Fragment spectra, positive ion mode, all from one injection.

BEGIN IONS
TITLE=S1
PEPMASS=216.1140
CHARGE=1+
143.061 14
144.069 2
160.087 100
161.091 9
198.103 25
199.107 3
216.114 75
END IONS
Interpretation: Ion C12H14N3O+, likely [M+H]+ of C12H13N3O; structure open. Likely class: Quinolines and derivatives. Estimated probability 1.00. tR 427 s.
Peak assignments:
143.061 C9H7N2+ loss of C3H7NO
160.087 C9H10N3+ loss of C3H4O
198.103 C12H12N3+ loss of H2O
216.114 precursor
Ranked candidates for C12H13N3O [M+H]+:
19% CCC(=O)NNc1ccc2ccccc2n1 (in silico)
81% none of these

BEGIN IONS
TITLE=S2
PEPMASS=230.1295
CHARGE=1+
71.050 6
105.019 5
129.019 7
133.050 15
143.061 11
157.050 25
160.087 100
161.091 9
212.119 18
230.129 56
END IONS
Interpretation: Ion C13H16N3O+, likely [M+H]+ of C13H15N3O; structure open. Estimated probability 0.99. tR 458 s.
Peak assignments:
71.050 C4H7O+ loss of C9H9N3
143.061 C9H7N2+ loss of C4H9NO
160.087 C9H10N3+ loss of C4H6O
212.119 C13H14N3+ loss of H2O
230.129 precursor
Ranked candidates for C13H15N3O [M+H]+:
9% CCCC(=O)NNc1ccc2ccccc2n1 (in silico)
4% CC(C)C(=O)NNc1ccc2ccccc2n1 (in silico)
87% none of these

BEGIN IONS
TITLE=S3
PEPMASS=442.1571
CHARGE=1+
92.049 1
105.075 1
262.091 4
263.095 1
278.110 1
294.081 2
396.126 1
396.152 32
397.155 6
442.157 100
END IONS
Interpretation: Ion C19H18F2N9O2+; neutral C19H17F2N9O2, RDBE 15; structure open. tR 464 s.
Peak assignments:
262.091 C12H10F2N5+ loss of C7H8N4O2
396.152 C18H16F2N9+ loss of CH2O2
442.157 precursor

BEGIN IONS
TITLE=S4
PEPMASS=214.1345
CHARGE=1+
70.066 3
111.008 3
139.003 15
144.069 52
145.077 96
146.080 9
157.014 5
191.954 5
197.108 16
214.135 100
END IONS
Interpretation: Ion C13H16N3+, likely [M+H]+ of C13H15N3; structure open. Estimated probability 0.99. tR 517 s.
Peak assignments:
144.069 C9H8N2+•
145.077 C9H9N2+ loss of C4H7N
197.108 C13H13N2+ loss of NH3
214.135 precursor

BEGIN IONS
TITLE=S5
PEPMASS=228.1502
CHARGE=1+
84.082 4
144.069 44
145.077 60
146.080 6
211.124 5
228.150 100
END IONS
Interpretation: Ion C14H18N3+, likely [M+H]+ of C14H17N3; structure open. Likely class: Quinolines and derivatives. Estimated probability 0.99. tR 563 s.
Peak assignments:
84.082 C5H10N+ loss of C9H8N2
144.069 C9H8N2+•
145.077 C9H9N2+ loss of C5H9N
211.124 C14H15N2+ loss of NH3
228.150 precursor

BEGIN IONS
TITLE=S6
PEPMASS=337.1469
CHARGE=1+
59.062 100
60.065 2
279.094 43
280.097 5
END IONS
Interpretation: Unknown. tR 581 s.

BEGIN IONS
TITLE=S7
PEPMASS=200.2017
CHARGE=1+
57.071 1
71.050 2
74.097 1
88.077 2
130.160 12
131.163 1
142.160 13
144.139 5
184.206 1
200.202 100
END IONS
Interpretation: Ion C12H26NO+, likely [M+H]+ of C12H25NO; structure open. Estimated probability 0.98. tR 617 s.
Peak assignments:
57.071 C4H9+ loss of C8H17NO
71.050 C4H7O+ loss of C8H19N
74.097 C4H12N+ loss of C8H14O
88.077 C4H10NO+ loss of C8H16
130.160 C8H20N+ loss of C4H6O
142.160 C9H20N+ loss of C3H6O
144.139 C8H18NO+ loss of C4H8
200.202 precursor
Ranked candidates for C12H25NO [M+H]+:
17% N,N-dibutylbutanamide, CCCCN(CCCC)C(=O)CCC
7% 4-(dibutylamino)butanal, CCCCN(CCCC)CCCC=O
76% none of these

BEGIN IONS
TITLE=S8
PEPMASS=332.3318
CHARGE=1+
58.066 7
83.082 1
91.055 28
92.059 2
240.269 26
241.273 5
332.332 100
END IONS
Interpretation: Benzyl-dimethyl-tetradecylammonium, CCCCCCCCCCCCCC[N+](C)(C)Cc1ccccc1 or a close isomer (C23H42N, [M]+). Estimated probability 0.97. tR 703 s.
Peak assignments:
58.066 C3H8N+
91.055 C7H7+
240.269 C16H34N+ loss of C7H8
332.332 precursor
Ranked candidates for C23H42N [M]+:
97% Benzyl-dimethyl-tetradecylammonium, CCCCCCCCCCCCCC[N+](C)(C)Cc1ccccc1
3% none of these

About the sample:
Species: Homo sapiens
Instrument: Q Exactive
Material: cultured cells
Study: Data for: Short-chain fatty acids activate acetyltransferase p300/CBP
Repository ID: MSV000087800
